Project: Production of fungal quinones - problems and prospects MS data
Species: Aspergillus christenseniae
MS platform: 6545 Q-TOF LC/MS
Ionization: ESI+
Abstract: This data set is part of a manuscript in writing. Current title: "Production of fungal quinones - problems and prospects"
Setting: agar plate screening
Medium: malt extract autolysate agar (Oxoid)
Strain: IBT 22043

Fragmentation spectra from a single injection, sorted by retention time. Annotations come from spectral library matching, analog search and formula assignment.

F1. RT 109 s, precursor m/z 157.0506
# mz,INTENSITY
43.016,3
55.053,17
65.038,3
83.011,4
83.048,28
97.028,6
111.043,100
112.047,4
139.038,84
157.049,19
C7H9O4+; most likely C7H8O4 as [M+H]+. No structure assigned.
Annotated peaks: 55.053 = C4H7+ (C3H2O4 lost); 83.048 = C5H7O+ (C2H2O3 lost); 97.028 = C5H5O2+ (C2H4O2 lost); 111.043 = C6H7O2+ (CH2O2 lost); 139.038 = C7H7O3+ (H2O lost); 157.049 = precursor
Candidates for C7H8O4 [M+H]+, with the chance of each: 8% 2,5-bis(hydroxymethyl)pyran-4-one, O=c1cc(CO)occ1CO; 4% 3-hydroxy-2-(hydroxymethyl)-6-methylpyran-4-one, Cc1cc(=O)c(O)c(CO)o1; 4% 3-hydroxy-6-(hydroxymethyl)-2-methylpyran-4-one, Cc1oc(CO)cc(=O)c1O; 84% not listed

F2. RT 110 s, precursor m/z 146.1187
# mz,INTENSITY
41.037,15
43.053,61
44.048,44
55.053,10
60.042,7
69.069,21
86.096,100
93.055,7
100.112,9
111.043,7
The ion is C7H16NO2+. Class: Carboxylic acids and derivatives.
Annotated peaks: 43.053 = C3H7+ (C4H9NO2 lost); 44.048 = C2H6N+ (C5H10O2 lost); 69.069 = C5H9+ (C2H7NO2 lost); 86.096 = C5H12N+ (C2H4O2 lost); 100.112 = C6H14N+ (CH2O2 lost)

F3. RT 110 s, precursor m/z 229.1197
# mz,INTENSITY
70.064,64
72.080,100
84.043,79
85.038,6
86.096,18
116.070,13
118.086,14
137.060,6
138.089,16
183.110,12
The ion is C10H17N2O4+. Class: Carboxylic acids and derivatives.
Annotated peaks: 70.064 = C4H8N+ (C6H9NO4 lost); 72.080 = C4H10N+ (C6H7NO4 lost); 84.043 = C4H6NO+ (C6H11NO3 lost); 86.096 = C5H12N+ (C5H5NO4 lost); 116.070 = C5H10NO2+ (C5H7NO2 lost); 118.086 = C5H12NO2+ (C5H5NO2 lost); 137.060 = C8H9O2+ (C2H8N2O2 lost); 138.089 = C8H12NO+ (C2H5NO3 lost)
Candidates for C10H16N2O4 [M+H]+, with the chance of each: 29% Pyroglutamylvaline, CC(C)C(NC(=O)C1CCC(=O)N1)C(=O)O; 7% 3-(3,6-dioxo-5-propan-2-ylpiperazin-2-yl)propanoic acid, CC(C)C1NC(=O)C(CCC(=O)O)NC1=O; 64% not listed

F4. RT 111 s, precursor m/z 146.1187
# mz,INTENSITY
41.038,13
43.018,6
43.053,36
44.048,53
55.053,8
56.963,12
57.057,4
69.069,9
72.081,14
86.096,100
The ion is C7H16NO2+. Class: Carboxylic acids and derivatives.
Annotated peaks: 41.038 = C3H5+ (C4H11NO2 lost); 43.018 = C2H3O+ (C5H13NO lost); 43.053 = C3H7+ (C4H9NO2 lost); 44.048 = C2H6N+ (C5H10O2 lost); 69.069 = C5H9+ (C2H7NO2 lost); 72.081 = C4H10N+ (C3H6O2 lost); 86.096 = C5H12N+ (C2H4O2 lost)

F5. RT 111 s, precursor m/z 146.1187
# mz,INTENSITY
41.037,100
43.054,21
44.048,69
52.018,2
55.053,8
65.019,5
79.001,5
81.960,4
The ion is C7H16NO2+.
Annotated peaks: 41.037 = C3H5+ (C4H11NO2 lost); 43.054 = C3H7+ (C4H9NO2 lost); 44.048 = C2H6N+ (C5H10O2 lost); 55.053 = C4H7+ (C3H9NO2 lost)

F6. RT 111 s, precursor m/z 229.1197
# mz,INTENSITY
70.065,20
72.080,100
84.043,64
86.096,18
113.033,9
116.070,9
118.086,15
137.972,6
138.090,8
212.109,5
The ion is C10H17N2O4+. Class: Carboxylic acids and derivatives.
Annotated peaks: 70.065 = C4H8N+ (C6H9NO4 lost); 72.080 = C4H10N+ (C6H7NO4 lost); 84.043 = C4H6NO+ (C6H11NO3 lost); 86.096 = C5H12N+ (C5H5NO4 lost); 113.033 = C4H5N2O2+ (C6H12O2 lost); 116.070 = C5H10NO2+ (C5H7NO2 lost); 118.086 = C5H12NO2+ (C5H5NO2 lost); 138.090 = C8H12NO+ (C2H5NO3 lost)
Candidates for C10H16N2O4 [M+H]+, with the chance of each: 29% Pyroglutamylvaline, CC(C)C(NC(=O)C1CCC(=O)N1)C(=O)O; 7% 3-(3,6-dioxo-5-propan-2-ylpiperazin-2-yl)propanoic acid, CC(C)C1NC(=O)C(CCC(=O)O)NC1=O; 64% not listed

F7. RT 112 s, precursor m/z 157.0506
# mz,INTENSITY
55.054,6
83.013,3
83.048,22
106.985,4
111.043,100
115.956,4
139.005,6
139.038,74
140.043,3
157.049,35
C7H9O4+; most likely C7H8O4 as [M+H]+. No structure assigned.
Annotated peaks: 55.054 = C4H7+ (C3H2O4 lost); 83.048 = C5H7O+ (C2H2O3 lost); 111.043 = C6H7O2+ (CH2O2 lost); 139.038 = C7H7O3+ (H2O lost); 157.049 = precursor

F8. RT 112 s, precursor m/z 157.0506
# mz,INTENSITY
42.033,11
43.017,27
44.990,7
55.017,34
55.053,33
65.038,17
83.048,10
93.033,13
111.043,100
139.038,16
C7H9O4+; most likely C7H8O4 as [M+H]+. No structure assigned.
Annotated peaks: 43.017 = C2H3O+ (C5H6O3 lost); 55.017 = C3H3O+ (C4H6O3 lost); 55.053 = C4H7+ (C3H2O4 lost); 65.038 = C5H5+ (C2H4O4 lost); 83.048 = C5H7O+ (C2H2O3 lost); 93.033 = C6H5O+ (CH2O2 + H2O lost); 111.043 = C6H7O2+ (CH2O2 lost); 139.038 = C7H7O3+ (H2O lost)
Candidates for C7H8O4 [M+H]+, with the chance of each: 8% 2,5-bis(hydroxymethyl)pyran-4-one, O=c1cc(CO)occ1CO; 4% 3-hydroxy-2-(hydroxymethyl)-6-methylpyran-4-one, Cc1cc(=O)c(O)c(CO)o1; 4% 3-hydroxy-6-(hydroxymethyl)-2-methylpyran-4-one, Cc1oc(CO)cc(=O)c1O; 84% not listed

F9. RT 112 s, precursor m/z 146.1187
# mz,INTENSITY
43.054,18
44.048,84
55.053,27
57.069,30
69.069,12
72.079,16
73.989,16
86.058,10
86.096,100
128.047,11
The ion is C7H16NO2+. Class: Carboxylic acids and derivatives.
Annotated peaks: 43.054 = C3H7+ (C4H9NO2 lost); 44.048 = C2H6N+ (C5H10O2 lost); 57.069 = C4H9+ (C3H7NO2 lost); 69.069 = C5H9+ (C2H7NO2 lost); 86.096 = C5H12N+ (C2H4O2 lost)

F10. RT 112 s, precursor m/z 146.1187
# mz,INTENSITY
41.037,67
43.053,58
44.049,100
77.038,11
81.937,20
The ion is C7H16NO2+.
Annotated peaks: 43.053 = C3H7+ (C4H9NO2 lost); 44.049 = C2H6N+ (C5H10O2 lost); 77.038 = C6H5+ (CH11NO2 lost)

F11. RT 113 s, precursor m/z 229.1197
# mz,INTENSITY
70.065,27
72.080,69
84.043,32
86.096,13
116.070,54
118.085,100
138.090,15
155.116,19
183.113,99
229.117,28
C10H17N2O4+; most likely C10H16N2O4 as [M+H]+. No structure assigned. Class: Carboxylic acids and derivatives.
Annotated peaks: 70.065 = C4H8N+ (C6H9NO4 lost); 72.080 = C4H10N+ (C6H7NO4 lost); 84.043 = C4H6NO+ (C6H11NO3 lost); 86.096 = C5H12N+ (C5H5NO4 lost); 116.070 = C5H10NO2+ (C5H7NO2 lost); 118.085 = C5H12NO2+ (C5H5NO2 lost); 138.090 = C8H12NO+ (C2H5NO3 lost); 155.116 = C8H15N2O+ (C2H2O3 lost); 229.117 = precursor
Candidates for C10H16N2O4 [M+H]+, with the chance of each: 14% Pyroglutamylvaline, CC(C)C(NC(=O)C1CCC(=O)N1)C(=O)O; 86% not listed

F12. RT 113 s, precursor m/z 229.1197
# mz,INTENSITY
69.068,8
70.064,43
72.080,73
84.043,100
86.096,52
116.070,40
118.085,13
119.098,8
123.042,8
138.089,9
C10H17N2O4+; most likely C10H16N2O4 as [M+H]+. No structure assigned. Class: Carboxylic acids and derivatives.
Annotated peaks: 70.064 = C4H8N+ (C6H9NO4 lost); 72.080 = C4H10N+ (C6H7NO4 lost); 84.043 = C4H6NO+ (C6H11NO3 lost); 86.096 = C5H12N+ (C5H5NO4 lost); 116.070 = C5H10NO2+ (C5H7NO2 lost); 118.085 = C5H12NO2+ (C5H5NO2 lost)
Candidates for C10H16N2O4 [M+H]+, with the chance of each: 23% Pyroglutamylvaline, CC(C)C(NC(=O)C1CCC(=O)N1)C(=O)O; 3% Hydroxyprolyl-Proline, O=C(O)C1CCCN1C(=O)C1CC(O)CN1; 3% CC(C)C(N)C(=O)N1C(=O)CCC1C(=O)O; 71% not listed

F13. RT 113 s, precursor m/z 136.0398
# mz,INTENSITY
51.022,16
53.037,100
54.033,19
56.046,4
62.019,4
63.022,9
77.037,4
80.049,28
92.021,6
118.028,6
The ion is C7H6NO2+.
Annotated peaks: 51.022 = C4H3+ (C3H3NO2 lost); 53.037 = C4H5+ (C3HNO2 lost); 54.033 = C3H4N+ (C4H2O2 lost); 63.022 = C5H3+ (C2H3NO2 lost); 80.049 = C5H6N+ (C2O2 lost); 118.028 = C7H4NO+ (H2O lost)

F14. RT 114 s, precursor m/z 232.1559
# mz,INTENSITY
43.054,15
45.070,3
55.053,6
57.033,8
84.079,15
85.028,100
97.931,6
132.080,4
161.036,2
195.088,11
The ion is C11H22NO4+. Class: Fatty Acyls.
Annotated peaks: 43.054 = C3H7+ (C8H15NO4 lost); 57.033 = C3H5O+ (C8H17NO3 lost); 84.079 = C5H10N+ (C6H12O4 lost); 85.028 = C4H5O2+ (C7H17NO2 lost)

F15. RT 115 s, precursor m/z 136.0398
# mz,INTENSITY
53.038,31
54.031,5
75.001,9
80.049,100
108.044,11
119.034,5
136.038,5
The ion is C7H6NO2+.
Annotated peaks: 53.038 = C4H5+ (C3HNO2 lost); 80.049 = C5H6N+ (C2O2 lost); 108.044 = C6H6NO+ (CO lost); 136.038 = precursor

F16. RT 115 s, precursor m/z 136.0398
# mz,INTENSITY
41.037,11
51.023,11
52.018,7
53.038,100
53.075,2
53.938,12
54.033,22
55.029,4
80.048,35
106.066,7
The ion is C7H6NO2+.
Annotated peaks: 51.023 = C4H3+ (C3H3NO2 lost); 52.018 = C3H2N+ (C4H4O2 lost); 53.038 = C4H5+ (C3HNO2 lost); 54.033 = C3H4N+ (C4H2O2 lost); 80.048 = C5H6N+ (C2O2 lost)

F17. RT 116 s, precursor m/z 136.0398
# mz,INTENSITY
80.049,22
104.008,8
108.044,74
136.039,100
The ion is C7H6NO2+.
Annotated peaks: 80.049 = C5H6N+ (C2O2 lost); 108.044 = C6H6NO+ (CO lost); 136.039 = precursor
Candidates, with the chance of each: 28% 5-Aminosalicylic acid, Nc1ccc(O)c(C(=O)O)c1 as [M+H-H2O]+; 10% 4H-furo[3,2-b]pyrrole-2-carbaldehyde, O=Cc1cc2[nH]ccc2o1 as [M+H]+; 4% 2H-furo[2,3-b]pyridin-4-one, O=C1C=CN=C2OCC=C12 as [M+H]+; 4% 4H-furo[3,2-b]pyrrole-6-carbaldehyde, O=Cc1c[nH]c2ccoc12 as [M+H]+; 4% 4H-furo[3,2-b]pyrrole-5-carbaldehyde, O=Cc1cc2occc2[nH]1 as [M+H]+; 50% not listed

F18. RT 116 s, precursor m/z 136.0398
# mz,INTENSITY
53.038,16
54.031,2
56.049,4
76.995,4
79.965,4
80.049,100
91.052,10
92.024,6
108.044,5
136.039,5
The ion is C7H6NO2+.
Annotated peaks: 53.038 = C4H5+ (C3HNO2 lost); 80.049 = C5H6N+ (C2O2 lost); 108.044 = C6H6NO+ (CO lost); 136.039 = precursor

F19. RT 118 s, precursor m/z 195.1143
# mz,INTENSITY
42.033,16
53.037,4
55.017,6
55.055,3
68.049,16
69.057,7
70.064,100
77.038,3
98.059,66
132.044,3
The ion is C10H15N2O2+.
Annotated peaks: 55.017 = C3H3O+ (C7H12N2O lost); 68.049 = C4H6N+ (C6H9NO2 lost); 70.064 = C4H8N+ (C6H7NO2 lost); 98.059 = C5H8NO+ (C5H7NO lost)

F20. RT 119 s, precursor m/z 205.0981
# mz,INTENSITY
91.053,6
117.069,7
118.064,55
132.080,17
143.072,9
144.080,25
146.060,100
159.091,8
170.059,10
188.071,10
Level 2: Tryptophan | C11H12N2O2 | [M+H]+ | NC(Cc1c[nH]c2ccccc12)C(=O)O. Compound class: Organoheterocyclic compounds > Indoles and derivatives.
Annotated peaks: 91.053 = C7H7+ (C4H6N2O2 lost); 117.069 = C9H9+ (C2H4N2O2 lost); 118.064 = C8H8N+ (piece *c1c[nH]c2ccccc12); 132.080 = C9H10N+ (piece *Cc1c[nH]c2ccccc12); 144.080 = C10H10N+ (CH3NO2 lost); 146.060 = C9H8NO+ (C2H5NO lost); 159.091 = C10H11N2+ tryptophan immonium; 170.059 = C11H8NO+ (H2O + NH3 lost)
